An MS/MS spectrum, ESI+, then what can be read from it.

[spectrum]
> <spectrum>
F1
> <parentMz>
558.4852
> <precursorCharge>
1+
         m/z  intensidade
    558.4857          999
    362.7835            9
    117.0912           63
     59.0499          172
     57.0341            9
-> The ion is C34H65NNaO3+. Another ion of the same compound would help confirm this. (p = 0.92). Retention 52.3 min.
Fragment ions: 558.4857 C34H65NNaO3+ (precursor); 117.0912 C6H13O2+; 59.0499 C3H7O+; 57.0341 C3H5O+

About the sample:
Organism or sample type: Bathymodiolus azoricus
Mass spectrometer: Q Exactive
Preparation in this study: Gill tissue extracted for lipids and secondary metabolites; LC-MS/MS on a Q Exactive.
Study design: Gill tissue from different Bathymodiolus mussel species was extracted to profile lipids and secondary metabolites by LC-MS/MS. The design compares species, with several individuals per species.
Material: gill tissue
Dataset: Bathymodiolus comp
MassIVE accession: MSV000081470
